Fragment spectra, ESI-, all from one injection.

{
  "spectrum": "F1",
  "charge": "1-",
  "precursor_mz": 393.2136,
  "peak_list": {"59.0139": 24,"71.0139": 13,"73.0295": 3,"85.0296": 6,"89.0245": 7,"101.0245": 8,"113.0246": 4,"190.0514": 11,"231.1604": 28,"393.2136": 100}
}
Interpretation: Likely formula C18H34O9 ([M-H]-, ion C18H33O9-). (p = 0.98). Collision energy 27.5.
Annotated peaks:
59.0139 C2H3O2-
71.0139 C3H3O2-
73.0295 C3H5O2-
85.0296 C4H5O2-
89.0245 C3H5O3-
101.0245 C4H5O3-
113.0246 C5H5O3-
231.1604 C12H23O4-
393.2136 C18H33O9- (precursor)

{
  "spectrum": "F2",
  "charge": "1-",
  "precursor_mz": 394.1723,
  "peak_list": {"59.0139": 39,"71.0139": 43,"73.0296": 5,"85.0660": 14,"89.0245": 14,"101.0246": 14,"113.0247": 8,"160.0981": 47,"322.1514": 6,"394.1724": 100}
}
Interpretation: The ion is C16H28NO10-. (p = 0.99). Collision energy 27.5.
Annotated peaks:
59.0139 C2H3O2-
71.0139 C3H3O2-
73.0296 C3H5O2-
85.0660 C5H9O-
89.0245 C3H5O3-
101.0246 C4H5O3-
113.0247 C5H5O3-
160.0981 C7H14NO3-
322.1514 C13H24NO8- loss of C3H4O2
394.1724 C16H28NO10- (precursor)

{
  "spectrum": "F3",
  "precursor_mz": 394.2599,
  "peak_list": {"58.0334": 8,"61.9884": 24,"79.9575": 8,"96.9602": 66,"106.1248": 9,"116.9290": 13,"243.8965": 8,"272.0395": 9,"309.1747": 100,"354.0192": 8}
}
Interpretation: No annotation. Collision energy 27.5.

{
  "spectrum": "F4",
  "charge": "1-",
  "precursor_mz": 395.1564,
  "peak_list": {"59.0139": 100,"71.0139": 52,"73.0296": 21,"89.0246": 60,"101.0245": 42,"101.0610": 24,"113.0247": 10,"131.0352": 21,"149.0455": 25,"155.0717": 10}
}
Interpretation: The ion is C16H27O11-. (p = 1.00). Collision energy 27.5.
Annotated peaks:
59.0139 C2H3O2-
71.0139 C3H3O2-
73.0296 C3H5O2-
89.0246 C3H5O3-
101.0245 C4H5O3-
101.0610 C5H9O2-
113.0247 C5H5O3-
131.0352 C5H7O4-
149.0455 C5H9O5-
155.0717 C8H11O3-

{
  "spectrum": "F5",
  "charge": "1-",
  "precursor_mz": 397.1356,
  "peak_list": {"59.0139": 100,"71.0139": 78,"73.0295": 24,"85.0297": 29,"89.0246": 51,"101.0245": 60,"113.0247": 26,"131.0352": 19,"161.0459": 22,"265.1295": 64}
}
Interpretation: Tentative composition C15H25O12-. (p = 0.76). Collision energy 27.5.
Annotated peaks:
59.0139 C2H3O2-
71.0139 C3H3O2-
73.0295 C3H5O2-
85.0297 C4H5O2-
89.0246 C3H5O3-
101.0245 C4H5O3-
113.0247 C5H5O3-
131.0352 C5H7O4-
161.0459 C6H9O5-
265.1295 C11H21O7-

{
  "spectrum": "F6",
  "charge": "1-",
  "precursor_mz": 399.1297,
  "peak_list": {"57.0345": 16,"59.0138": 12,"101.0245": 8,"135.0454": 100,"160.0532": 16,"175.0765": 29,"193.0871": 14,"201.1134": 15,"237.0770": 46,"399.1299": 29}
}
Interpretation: Likely formula C18H24O10 ([M-H]-, ion C18H23O10-). (p = 0.98). Collision energy 27.5.
Annotated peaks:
57.0345 C3H5O-
59.0138 C2H3O2-
101.0245 C4H5O3-
135.0454 C8H7O2-
160.0532 C10H8O2-•
175.0765 C11H11O2-
193.0871 C11H13O3-
201.1134 C10H17O4-
237.0770 C12H13O5-
399.1299 C18H23O10- (precursor)

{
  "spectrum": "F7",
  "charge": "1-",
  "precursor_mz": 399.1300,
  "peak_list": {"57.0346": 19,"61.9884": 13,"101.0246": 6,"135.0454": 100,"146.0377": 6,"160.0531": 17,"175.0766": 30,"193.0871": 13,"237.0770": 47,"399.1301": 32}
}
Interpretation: The ion is C18H23O10-. (p = 0.99). Collision energy 27.5.
Annotated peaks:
57.0346 C3H5O-
101.0246 C4H5O3-
135.0454 C8H7O2-
160.0531 C10H8O2-•
175.0766 C11H11O2-
193.0871 C11H13O3-
237.0770 C12H13O5-
399.1301 C18H23O10- (precursor)

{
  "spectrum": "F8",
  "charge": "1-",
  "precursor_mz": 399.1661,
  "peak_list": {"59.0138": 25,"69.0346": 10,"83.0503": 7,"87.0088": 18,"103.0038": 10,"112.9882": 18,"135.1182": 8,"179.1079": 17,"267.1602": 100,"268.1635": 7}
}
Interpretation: Likely formula C19H28O9 ([M-H]-, ion C19H27O9-). (p = 0.95). Collision energy 27.5.
Annotated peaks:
59.0138 C2H3O2-
69.0346 C4H5O-
83.0503 C5H7O-
87.0088 C3H3O3-
103.0038 C3H3O4-
112.9882 C4HO4-
135.1182 C10H15-
179.1079 C11H15O2-
267.1602 C15H23O4-

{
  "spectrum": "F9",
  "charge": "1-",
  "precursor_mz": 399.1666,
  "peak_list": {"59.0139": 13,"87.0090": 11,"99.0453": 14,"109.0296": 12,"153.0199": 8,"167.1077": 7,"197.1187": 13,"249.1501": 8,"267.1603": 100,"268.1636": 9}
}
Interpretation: Likely formula C19H28O9 ([M-H]-, ion C19H27O9-). (p = 0.93). Collision energy 27.5.
Annotated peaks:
59.0139 C2H3O2-
87.0090 C3H3O3-
99.0453 C5H7O2-
109.0296 C6H5O2-
153.0199 C7H5O4-
167.1077 C10H15O2-
197.1187 C11H17O3-
249.1501 C15H21O3-
267.1603 C15H23O4-

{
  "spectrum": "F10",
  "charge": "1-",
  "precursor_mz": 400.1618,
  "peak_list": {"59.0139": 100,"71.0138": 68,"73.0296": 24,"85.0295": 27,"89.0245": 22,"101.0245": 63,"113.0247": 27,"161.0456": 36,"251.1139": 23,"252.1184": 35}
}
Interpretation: The ion is C18H26NO9-. (p = 0.98). Collision energy 27.5.
Annotated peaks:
59.0139 C2H3O2-
71.0138 C3H3O2-
73.0296 C3H5O2-
85.0295 C4H5O2-
89.0245 C3H5O3-
101.0245 C4H5O3-
113.0247 C5H5O3-
161.0456 C6H9O5-
251.1139 C10H19O7-

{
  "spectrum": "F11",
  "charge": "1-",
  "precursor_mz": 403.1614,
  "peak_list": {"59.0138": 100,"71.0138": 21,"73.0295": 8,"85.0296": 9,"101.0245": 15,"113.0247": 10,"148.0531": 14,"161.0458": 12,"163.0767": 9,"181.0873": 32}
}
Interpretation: The ion is C18H27O10-. (p = 1.00). Collision energy 27.5.
Annotated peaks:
59.0138 C2H3O2-
71.0138 C3H3O2-
73.0295 C3H5O2-
85.0296 C4H5O2-
101.0245 C4H5O3-
113.0247 C5H5O3-
148.0531 C9H8O2-•
161.0458 C6H9O5-
163.0767 C10H11O2-
181.0873 C10H13O3-

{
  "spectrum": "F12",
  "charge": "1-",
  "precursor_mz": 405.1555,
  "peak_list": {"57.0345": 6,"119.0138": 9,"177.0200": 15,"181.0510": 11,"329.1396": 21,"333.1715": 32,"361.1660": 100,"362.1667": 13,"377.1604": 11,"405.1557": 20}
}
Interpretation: Likely formula C21H26O8 ([M-H]-, ion C21H25O8-). (p = 0.95). Collision energy 27.5.
Annotated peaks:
57.0345 C3H5O-
177.0200 C9H5O4-
181.0510 C9H9O4-
329.1396 C19H21O5- loss of C2H4O3
333.1715 C19H25O5- loss of C2O3
361.1660 C20H25O6- loss of CO2
377.1604 C20H25O7- loss of CO
405.1557 C21H25O8- (precursor)

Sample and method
Study organism: Clematis chinensis
Acquired on: Q Exactive
Title: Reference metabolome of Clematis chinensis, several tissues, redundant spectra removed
